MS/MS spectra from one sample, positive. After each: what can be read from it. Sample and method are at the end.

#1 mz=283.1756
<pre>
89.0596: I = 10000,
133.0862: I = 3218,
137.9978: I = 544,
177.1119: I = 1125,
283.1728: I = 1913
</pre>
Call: Best structure, with high confidence: Hexaethylene glycol, OCCOCCOCCOCCOCCOCCO (C12H26O7, [M+H]+). Likely class: Organooxygen compounds. It comes off at 3.5 min.
Fragment ions: 89.0596 C4H9O2+ from *CCOCCO | 133.0862 C6H13O3+ from *CCOCCOCCO | 177.1119 C8H17O4+ from *CCOCCOCCOCCO | 283.1728 precursor
Chance of each structure for C12H26O7 [M+H]+: Hexaethylene glycol, OCCOCCOCCOCCOCCOCCO 0.94 | something else 0.06

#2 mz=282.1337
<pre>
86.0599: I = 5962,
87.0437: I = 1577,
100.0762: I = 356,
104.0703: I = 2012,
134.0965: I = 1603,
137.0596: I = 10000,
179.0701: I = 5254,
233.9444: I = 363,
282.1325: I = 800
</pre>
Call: The ion is C14H20NO5+. It comes off at 3.8 min.
Fragment ions: 86.0599 C4H8NO+ loss of C10H12O4 | 87.0437 C4H7O2+ loss of C10H13NO3 | 104.0703 C4H10NO2+ loss of C10H10O3 | 134.0965 C9H12N+ loss of C5H8O5 | 137.0596 C8H9O2+ loss of C6H11NO3 | 179.0701 C10H11O3+ loss of C4H9NO2 | 282.1325 precursor

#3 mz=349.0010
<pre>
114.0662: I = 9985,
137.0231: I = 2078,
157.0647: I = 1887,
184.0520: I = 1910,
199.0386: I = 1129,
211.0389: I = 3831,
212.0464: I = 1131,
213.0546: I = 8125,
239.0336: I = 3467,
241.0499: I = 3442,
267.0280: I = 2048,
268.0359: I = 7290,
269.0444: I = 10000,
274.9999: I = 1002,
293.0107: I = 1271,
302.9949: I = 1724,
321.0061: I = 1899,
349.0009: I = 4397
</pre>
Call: C15H9O8S+; most likely C15H8O8S as [M+H]+. No structure assigned. It comes off at 3.8 min.
Fragment ions: 137.0231 C7H5O3+ | 184.0520 C12H8O2+• | 199.0386 C12H7O3+ loss of C3H2O5S | 211.0389 C13H7O3+ loss of C2H2O5S | 212.0464 C13H8O3+• | 213.0546 C13H9O3+ loss of C2O5S | 241.0499 C14H9O4+ loss of CO4S | 268.0359 C15H8O5+• | 269.0444 C15H9O5+ loss of SO3 | 274.9999 C13H7O5S+ loss of C2H2O3 | 293.0107 C13H9O6S+ loss of C2O2 | 321.0061 C14H9O7S+ loss of CO | 349.0009 precursor

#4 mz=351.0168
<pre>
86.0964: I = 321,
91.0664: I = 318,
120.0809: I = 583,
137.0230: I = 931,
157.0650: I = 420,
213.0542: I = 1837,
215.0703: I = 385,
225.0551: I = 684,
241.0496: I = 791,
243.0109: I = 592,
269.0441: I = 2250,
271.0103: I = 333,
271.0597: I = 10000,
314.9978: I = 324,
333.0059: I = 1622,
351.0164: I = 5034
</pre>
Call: C15H11O8S+; most likely C15H10O8S as [M+H]+. No structure assigned. It comes off at 3.8 min.
Fragment ions: 137.0230 C7H5O3+ | 157.0650 C11H9O+ loss of C4H2O7S | 213.0542 C13H9O3+ loss of C2H2O5S | 225.0551 C14H9O3+ loss of CH2O5S | 241.0496 C14H9O4+ loss of CH2O4S | 243.0109 C13H7O3S+ loss of C2H4O5 | 269.0441 C15H9O5+ loss of H2O3S | 271.0597 C15H11O5+ loss of SO3 | 333.0059 C15H9O7S+ loss of H2O | 351.0164 precursor

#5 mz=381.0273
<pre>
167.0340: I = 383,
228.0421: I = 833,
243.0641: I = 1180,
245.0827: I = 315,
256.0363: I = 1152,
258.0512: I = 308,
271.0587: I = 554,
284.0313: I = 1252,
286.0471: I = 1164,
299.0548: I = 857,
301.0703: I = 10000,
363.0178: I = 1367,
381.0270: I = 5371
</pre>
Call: C16H13O9S+; most likely C16H12O9S as [M+H]+. No structure assigned. It comes off at 3.9 min.
Fragment ions: 243.0641 C14H11O4+ loss of C2H2O5S | 256.0363 C14H8O5+• | 284.0313 C15H8O6+• | 286.0471 C15H10O6+• | 299.0548 C16H11O6+ loss of H2O3S | 301.0703 C16H13O6+ loss of SO3 | 363.0178 C16H11O8S+ loss of H2O | 381.0270 precursor
Chance of each structure for C16H12O9S [M+H]+: COc1cc(O)c2c(=O)c(S(=O)(=O)O)c(-c3ccc(O)c(O)c3)oc2c1 0.18 | something else 0.82

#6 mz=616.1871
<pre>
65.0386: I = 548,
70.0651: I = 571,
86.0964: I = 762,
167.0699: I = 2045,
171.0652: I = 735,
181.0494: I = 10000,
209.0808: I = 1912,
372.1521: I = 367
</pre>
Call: C26H34NO16+; most likely C26H30O16 as [M+NH4]+. No structure assigned. It comes off at 4.1 min.
Fragment ions: 65.0386 C5H5+ | 167.0699 C9H11O3+ | 171.0652 C8H11O4+ | 181.0494 C9H9O4+ | 209.0808 C11H13O4+

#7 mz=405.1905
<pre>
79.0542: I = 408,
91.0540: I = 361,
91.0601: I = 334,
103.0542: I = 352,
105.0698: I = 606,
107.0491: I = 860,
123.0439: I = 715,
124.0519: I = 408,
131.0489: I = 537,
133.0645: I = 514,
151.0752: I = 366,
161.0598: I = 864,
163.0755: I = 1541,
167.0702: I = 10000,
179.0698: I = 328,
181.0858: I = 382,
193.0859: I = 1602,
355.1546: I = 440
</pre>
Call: The ion is C22H29O7+. It comes off at 4.5 min.
Fragment ions: 79.0542 C6H7+ | 105.0698 C8H9+ | 107.0491 C7H7O+ | 123.0439 C7H7O2+ | 131.0489 C9H7O+ | 133.0645 C9H9O+ | 161.0598 C10H9O2+ | 163.0755 C10H11O2+ | 167.0702 C9H11O3+ | 193.0859 C11H13O3+ | 355.1546 C21H23O5+ loss of CH6O2

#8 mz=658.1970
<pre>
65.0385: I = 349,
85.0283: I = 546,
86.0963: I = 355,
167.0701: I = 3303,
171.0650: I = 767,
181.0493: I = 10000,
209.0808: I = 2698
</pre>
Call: Tentative composition C28H36NO17+. It comes off at 4.5 min.
Fragment ions: 85.0283 C4H5O2+ | 167.0701 C9H11O3+ | 171.0650 C8H11O4+ | 181.0493 C9H9O4+ | 209.0808 C11H13O4+

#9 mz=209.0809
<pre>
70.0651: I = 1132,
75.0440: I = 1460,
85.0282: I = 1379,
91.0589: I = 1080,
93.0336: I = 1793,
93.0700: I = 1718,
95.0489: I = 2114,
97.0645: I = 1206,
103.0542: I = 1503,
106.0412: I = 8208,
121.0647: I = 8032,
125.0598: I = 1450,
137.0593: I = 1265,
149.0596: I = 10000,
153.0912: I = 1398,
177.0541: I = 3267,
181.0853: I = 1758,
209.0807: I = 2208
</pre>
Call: Precursor ion composition C11H13O4+; no structure assigned. It comes off at 4.6 min.
Fragment ions: 75.0440 C3H7O2+ loss of C8H6O2 | 85.0282 C4H5O2+ loss of C7H8O2 | 93.0336 C6H5O+ loss of C5H8O3 | 93.0700 C7H9+ loss of C4H4O4 | 95.0489 C6H7O+ loss of C5H6O3 | 97.0645 C6H9O+ loss of C5H4O3 | 103.0542 C8H7+ loss of C3H6O4 | 106.0412 C7H6O+• | 121.0647 C8H9O+ loss of C3H4O3 | 125.0598 C7H9O2+ loss of C4H4O2 | 137.0593 C8H9O2+ loss of C3H4O2 | 149.0596 C9H9O2+ loss of C2H4O2 | 153.0912 C9H13O2+ loss of C2O2 | 177.0541 C10H9O3+ loss of CH4O | 181.0853 C10H13O3+ loss of CO | 209.0807 precursor

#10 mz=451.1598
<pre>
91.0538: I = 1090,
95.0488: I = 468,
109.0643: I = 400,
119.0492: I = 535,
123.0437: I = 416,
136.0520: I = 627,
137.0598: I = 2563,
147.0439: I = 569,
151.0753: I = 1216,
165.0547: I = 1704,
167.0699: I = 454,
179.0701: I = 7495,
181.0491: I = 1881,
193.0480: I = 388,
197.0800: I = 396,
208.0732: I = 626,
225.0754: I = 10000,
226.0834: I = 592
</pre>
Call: The ion is C22H27O10+. It comes off at 4.7 min.
Fragment ions: 91.0538 C7H7+ | 95.0488 C6H7O+ | 109.0643 C7H9O+ | 119.0492 C8H7O+ | 123.0437 C7H7O2+ | 137.0598 C8H9O2+ | 147.0439 C9H7O2+ | 151.0753 C9H11O2+ | 165.0547 C9H9O3+ | 167.0699 C9H11O3+ | 179.0701 C10H11O3+ | 181.0491 C9H9O4+ | 225.0754 C11H13O5+

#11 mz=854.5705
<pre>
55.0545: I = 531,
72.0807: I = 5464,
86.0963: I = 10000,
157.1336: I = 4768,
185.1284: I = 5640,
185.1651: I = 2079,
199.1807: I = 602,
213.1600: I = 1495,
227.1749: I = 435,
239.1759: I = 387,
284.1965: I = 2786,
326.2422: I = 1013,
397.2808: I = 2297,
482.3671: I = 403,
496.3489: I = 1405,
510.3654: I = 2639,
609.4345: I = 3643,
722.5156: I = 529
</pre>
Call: C41H76N9O10+; most likely C41H75N9O10 as [M+H]+. No structure assigned. Likely class: Carboxylic acids and derivatives. It comes off at 4.9 min.
Fragment ions: 55.0545 C4H7+ | 72.0807 C4H10N+ | 86.0963 C5H12N+ | 157.1336 C8H17N2O+ | 185.1284 C9H17N2O2+ | 185.1651 C10H21N2O+ | 199.1807 C11H23N2O+ | 213.1600 C11H21N2O2+ | 227.1749 C12H23N2O2+ | 284.1965 C14H26N3O3+ | 326.2422 C15H30N6O2+• | 510.3654 C26H48N5O5+ | 722.5156 C37H68N7O7+ loss of C4H8N2O3

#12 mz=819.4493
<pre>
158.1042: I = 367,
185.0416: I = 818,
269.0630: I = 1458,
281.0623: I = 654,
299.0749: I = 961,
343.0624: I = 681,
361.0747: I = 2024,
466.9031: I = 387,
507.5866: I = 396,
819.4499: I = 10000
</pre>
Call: C42H68NaO14+; most likely C42H68O14 as [M+Na]+. No structure assigned. Likely class: Prenol lipids. It comes off at 6.1 min.
Fragment ions: 185.0416 C6H10NaO5+ | 269.0630 C10H14NaO7+ | 281.0623 C11H14NaO7+ | 299.0749 C13H15O8+ | 343.0624 C12H16NaO10+ | 361.0747 C12H18NaO11+ | 819.4499 precursor
Chance of each structure for C42H68O14 [M+Na]+: Soyasaponin III, CC1(C)CC(O)C2(C)CCC3(C)C(=CCC4C5(C)CCC(OC6OC(C(=O)O)C(O)C(O)C6OC6OC(CO)C(O)C(O)C6O)C(C)(CO)C5CCC43C)C2C1 0.47 | CC1(C)CCC2(CO)C(O)CC3(C)C(=CCC4C5(C)CCC(OC6OC(C(=O)O)C(O)C(O)C6OC6OC(CO)C(O)C(O)C6O)C(C)(C)C5CCC43C)C2C1 0.05 | CC1(C)CCC2(C(=O)O)CCC3(C)C(CCC4C5(C)CCCC(C)(OC6OC(C(=O)O)C(O)C(O)C6OC6OC(CO)C(O)C(O)C6O)C5CCC43C)C2(C)C1 0.04 | something else 0.44

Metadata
Sample origin: Mus musculus
Instrument: Q Exactive
Material: feces
Extract: 70% methanol
Genotype: Baat knockout
Study: BAAT knockout mouse metabolome
Keywords: Mouse, bile acid, BAAT
